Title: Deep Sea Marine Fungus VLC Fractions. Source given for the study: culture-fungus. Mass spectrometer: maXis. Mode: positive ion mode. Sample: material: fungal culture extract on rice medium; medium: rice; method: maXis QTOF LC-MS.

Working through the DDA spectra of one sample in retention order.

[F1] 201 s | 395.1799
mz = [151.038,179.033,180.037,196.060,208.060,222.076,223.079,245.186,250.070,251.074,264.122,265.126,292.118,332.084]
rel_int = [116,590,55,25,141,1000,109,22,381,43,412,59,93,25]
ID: Main product ions: 264.122 C14H18NO4+, 250.070 C12H12NO5+, 222.076 C11H12NO4+. Likely formula C19H26N2O7 ([M+H]+, ion C19H27N2O7+).

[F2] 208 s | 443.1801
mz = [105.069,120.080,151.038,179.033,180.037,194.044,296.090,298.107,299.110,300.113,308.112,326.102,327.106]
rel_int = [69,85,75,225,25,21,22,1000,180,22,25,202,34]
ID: Likely formula C23H26N2O7 ([M+H]+, ion C23H27N2O7+).

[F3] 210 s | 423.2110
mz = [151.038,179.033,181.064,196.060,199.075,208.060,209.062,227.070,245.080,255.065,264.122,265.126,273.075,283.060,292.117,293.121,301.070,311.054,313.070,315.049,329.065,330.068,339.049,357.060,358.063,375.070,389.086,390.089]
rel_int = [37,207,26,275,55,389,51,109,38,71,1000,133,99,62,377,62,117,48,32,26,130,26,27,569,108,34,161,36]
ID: Assigned ions: 292.117 C15H18NO5+, 264.122 C14H18NO4+, 208.060 C10H10NO4+. Likely formula C21H30N2O7 ([M+H]+, ion C21H31N2O7+). Class: Carboxylic acids and derivatives.

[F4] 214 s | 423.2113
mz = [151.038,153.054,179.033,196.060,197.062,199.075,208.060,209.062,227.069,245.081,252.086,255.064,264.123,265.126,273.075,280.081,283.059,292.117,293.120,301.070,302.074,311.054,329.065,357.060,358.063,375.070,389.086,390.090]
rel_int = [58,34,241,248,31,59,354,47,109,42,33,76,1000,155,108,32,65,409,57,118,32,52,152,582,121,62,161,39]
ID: Assigned ions: 292.117 C15H18NO5+, 264.123 C14H18NO4+, 208.060 C10H10NO4+, 196.060 C9H10NO4+. Likely formula C21H30N2O7 ([M+H]+, ion C21H31N2O7+).

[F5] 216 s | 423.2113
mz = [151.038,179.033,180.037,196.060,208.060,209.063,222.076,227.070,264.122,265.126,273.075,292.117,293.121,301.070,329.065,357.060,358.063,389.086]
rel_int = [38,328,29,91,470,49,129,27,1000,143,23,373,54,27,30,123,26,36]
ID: Main product ions: 264.122 C14H18NO4+, 208.060 C10H10NO4+. Likely formula C21H30N2O7 ([M+H]+, ion C21H31N2O7+).

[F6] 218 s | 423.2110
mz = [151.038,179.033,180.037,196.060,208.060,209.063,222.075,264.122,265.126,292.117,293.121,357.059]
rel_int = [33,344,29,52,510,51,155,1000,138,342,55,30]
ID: Main product ions: 264.122 C14H18NO4+, 208.060 C10H10NO4+. Likely formula C21H30N2O7 ([M+H]+, ion C21H31N2O7+).

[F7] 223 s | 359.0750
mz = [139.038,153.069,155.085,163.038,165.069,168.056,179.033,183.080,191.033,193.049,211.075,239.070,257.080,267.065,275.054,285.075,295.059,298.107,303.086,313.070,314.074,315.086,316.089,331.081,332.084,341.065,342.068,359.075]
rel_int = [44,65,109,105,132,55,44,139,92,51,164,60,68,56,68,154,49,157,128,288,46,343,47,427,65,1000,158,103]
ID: Assigned ions: 341.065 C18H13O7+, 331.081 C17H15O7+, 315.086 C17H15O6+, 313.070 C17H13O6+. Composition C18H15O8+; not identified further.

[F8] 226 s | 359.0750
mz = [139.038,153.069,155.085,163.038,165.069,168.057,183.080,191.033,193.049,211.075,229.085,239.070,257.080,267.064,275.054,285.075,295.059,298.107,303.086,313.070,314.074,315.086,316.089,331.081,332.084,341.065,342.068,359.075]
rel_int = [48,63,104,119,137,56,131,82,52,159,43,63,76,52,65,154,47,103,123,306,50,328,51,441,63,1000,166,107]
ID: Assigned ions: 341.065 C18H13O7+, 331.081 C17H15O7+. Composition C18H15O8+; not identified further.

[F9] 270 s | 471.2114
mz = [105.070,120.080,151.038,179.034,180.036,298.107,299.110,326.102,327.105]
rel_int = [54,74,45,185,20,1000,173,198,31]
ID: Main product ions: 326.102 C18H16NO5+, 298.107 C17H16NO4+. Likely formula C25H30N2O7 ([M+H]+, ion C25H31N2O7+).
Structure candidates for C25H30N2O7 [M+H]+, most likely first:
0.11 COC(=O)C(CC(C)C)NC(=O)C(Cc1ccccc1)N1Cc2c(O)c(O)c(O)c(C)c2C1=O (in silico)
0.05 COC(=O)C(CC(C)C)NC(=O)C(Cc1ccccc1)N1Cc2c(C)c(O)c(O)c(O)c2C1=O (in silico)
0.84 none of these

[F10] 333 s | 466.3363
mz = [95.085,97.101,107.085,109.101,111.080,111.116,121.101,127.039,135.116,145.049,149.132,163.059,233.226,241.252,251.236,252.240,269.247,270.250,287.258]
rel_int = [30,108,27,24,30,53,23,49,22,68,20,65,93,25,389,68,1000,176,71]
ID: Fragments: 287.258 C17H35O3+, 269.247 C17H33O2+, 251.236 C17H31O+, 233.226 C17H29+, 145.049 C6H9O4+, 97.101 C7H13+. Likely formula C23H44O8 ([M+NH4]+, ion C23H48NO8+).

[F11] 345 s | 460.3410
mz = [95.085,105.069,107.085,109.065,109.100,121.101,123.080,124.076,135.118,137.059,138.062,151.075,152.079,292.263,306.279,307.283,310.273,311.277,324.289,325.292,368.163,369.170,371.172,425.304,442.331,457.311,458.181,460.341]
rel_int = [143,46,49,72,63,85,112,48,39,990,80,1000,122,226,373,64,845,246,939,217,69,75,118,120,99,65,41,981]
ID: Fragments: 151.075 C9H11O2+, 137.059 C8H9O2+. Composition C28H46NO4+; not identified further.

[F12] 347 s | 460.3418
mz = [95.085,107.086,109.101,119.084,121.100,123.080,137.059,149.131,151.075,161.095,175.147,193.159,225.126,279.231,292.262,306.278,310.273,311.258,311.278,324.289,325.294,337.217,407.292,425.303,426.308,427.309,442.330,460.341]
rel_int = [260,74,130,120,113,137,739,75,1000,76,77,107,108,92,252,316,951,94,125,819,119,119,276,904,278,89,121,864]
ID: Main product ions: 425.303 C28H41O3+, 310.273 C19H36NO2+, 151.075 C9H11O2+. Composition C28H46NO4+; not identified further.

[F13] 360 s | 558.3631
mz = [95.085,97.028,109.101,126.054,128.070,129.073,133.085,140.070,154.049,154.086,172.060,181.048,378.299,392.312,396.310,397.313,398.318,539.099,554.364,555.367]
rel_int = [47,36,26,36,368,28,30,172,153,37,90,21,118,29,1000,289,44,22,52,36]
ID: Assigned ions: 396.310 C23H42NO4+, 128.070 C6H10NO2+. Likely formula C29H51NO9 ([M+H]+, ion C29H52NO9+). Class: Fatty Acyls.
Structure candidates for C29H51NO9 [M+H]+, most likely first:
0.30 Epicoccamide, CC(CCCCCCCCCCCCCCOC1OC(CO)C(O)C(O)C1O)C(O)=C1C(=O)C(C)N(C)C1=O
0.70 none of these

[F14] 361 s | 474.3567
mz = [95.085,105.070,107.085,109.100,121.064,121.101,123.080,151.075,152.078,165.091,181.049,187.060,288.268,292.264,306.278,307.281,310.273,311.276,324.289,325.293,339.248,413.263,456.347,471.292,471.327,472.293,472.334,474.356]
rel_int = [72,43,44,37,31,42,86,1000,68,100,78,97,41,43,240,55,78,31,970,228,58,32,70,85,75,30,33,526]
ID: Fragments: 324.289 C20H38NO2+, 306.278 C20H36NO+, 165.091 C10H13O2+, 151.075 C9H11O2+. Composition C29H48NO4+; not identified further.

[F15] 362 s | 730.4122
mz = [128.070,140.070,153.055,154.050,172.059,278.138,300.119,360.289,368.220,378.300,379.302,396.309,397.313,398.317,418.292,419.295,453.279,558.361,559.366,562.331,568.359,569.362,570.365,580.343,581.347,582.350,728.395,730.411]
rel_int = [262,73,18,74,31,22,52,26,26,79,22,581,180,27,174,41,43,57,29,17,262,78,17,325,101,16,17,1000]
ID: Fragments: 580.343 C29H51NNaO9+, 568.359 C32H51NNaO6+, 396.309 C23H42NO4+. Likely formula C38H61NO11 ([M+Na]+, ion C38H61NNaO11+).

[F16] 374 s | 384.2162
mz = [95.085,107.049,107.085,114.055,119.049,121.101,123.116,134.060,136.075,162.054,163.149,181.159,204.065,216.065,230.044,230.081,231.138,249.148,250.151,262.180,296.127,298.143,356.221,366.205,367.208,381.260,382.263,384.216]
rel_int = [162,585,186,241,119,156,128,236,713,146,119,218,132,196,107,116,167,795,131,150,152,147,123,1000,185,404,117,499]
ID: Fragments: 366.205 C23H28NO3+, 249.148 C15H21O3+. Composition C23H30NO4+; not identified further.

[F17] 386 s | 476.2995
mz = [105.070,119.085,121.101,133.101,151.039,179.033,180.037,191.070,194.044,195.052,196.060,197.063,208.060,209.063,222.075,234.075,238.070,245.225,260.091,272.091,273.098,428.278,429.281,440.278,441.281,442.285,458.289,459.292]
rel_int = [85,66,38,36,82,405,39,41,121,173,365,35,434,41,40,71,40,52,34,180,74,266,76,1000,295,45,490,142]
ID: Peaks explained: 458.289 C27H40NO5+, 440.278 C27H38NO4+, 208.060 C10H10NO4+. Composition C27H42NO6+; not identified further.

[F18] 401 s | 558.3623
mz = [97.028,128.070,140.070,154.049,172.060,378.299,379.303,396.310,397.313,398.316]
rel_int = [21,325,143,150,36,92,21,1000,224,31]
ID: Assigned ions: 396.310 C23H42NO4+, 128.070 C6H10NO2+. Likely formula C29H51NO9 ([M+H]+, ion C29H52NO9+).
Structure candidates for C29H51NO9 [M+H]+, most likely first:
0.30 Epicoccamide, CC(CCCCCCCCCCCCCCOC1OC(CO)C(O)C(O)C1O)C(O)=C1C(=O)C(C)N(C)C1=O
0.70 none of these

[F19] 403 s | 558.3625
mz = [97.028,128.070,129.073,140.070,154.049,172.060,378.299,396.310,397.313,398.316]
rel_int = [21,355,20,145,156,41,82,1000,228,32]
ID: Peaks explained: 396.310 C23H42NO4+, 154.049 C7H8NO3+, 140.070 C7H10NO2+, 128.070 C6H10NO2+. Likely formula C29H51NO9 ([M+H]+, ion C29H52NO9+). Class: Fatty Acyls.
Structure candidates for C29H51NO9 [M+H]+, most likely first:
0.30 Epicoccamide, CC(CCCCCCCCCCCCCCOC1OC(CO)C(O)C(O)C1O)C(O)=C1C(=O)C(C)N(C)C1=O
0.70 none of these

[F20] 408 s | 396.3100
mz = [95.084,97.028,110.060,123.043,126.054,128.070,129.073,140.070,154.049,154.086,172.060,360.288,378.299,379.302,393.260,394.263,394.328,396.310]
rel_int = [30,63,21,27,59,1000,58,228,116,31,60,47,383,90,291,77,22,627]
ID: Assigned ions: 378.299 C23H40NO3+, 154.049 C7H8NO3+, 140.070 C7H10NO2+, 128.070 C6H10NO2+. Composition C23H42NO4+; not identified further.

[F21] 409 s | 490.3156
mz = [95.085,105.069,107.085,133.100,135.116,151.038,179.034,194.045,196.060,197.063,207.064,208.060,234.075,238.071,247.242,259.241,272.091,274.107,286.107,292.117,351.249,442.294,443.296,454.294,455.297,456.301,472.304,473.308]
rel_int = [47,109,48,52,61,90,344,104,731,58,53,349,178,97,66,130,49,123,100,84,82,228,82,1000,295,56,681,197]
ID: Assigned ions: 454.294 C28H40NO4+, 196.060 C9H10NO4+. Best ion formula, uncertain: C28H44NO6+.

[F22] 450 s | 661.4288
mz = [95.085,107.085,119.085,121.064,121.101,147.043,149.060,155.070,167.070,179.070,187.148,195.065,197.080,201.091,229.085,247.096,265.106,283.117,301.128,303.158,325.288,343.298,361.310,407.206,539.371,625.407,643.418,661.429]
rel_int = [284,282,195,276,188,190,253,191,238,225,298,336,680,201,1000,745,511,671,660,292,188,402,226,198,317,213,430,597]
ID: Fragments: 283.117 C14H19O6+, 247.096 C14H15O4+, 229.085 C14H13O3+, 197.080 C10H13O4+. Likely formula C38H60O9 ([M+H]+, ion C38H61O9+). Class: Prenol lipids.
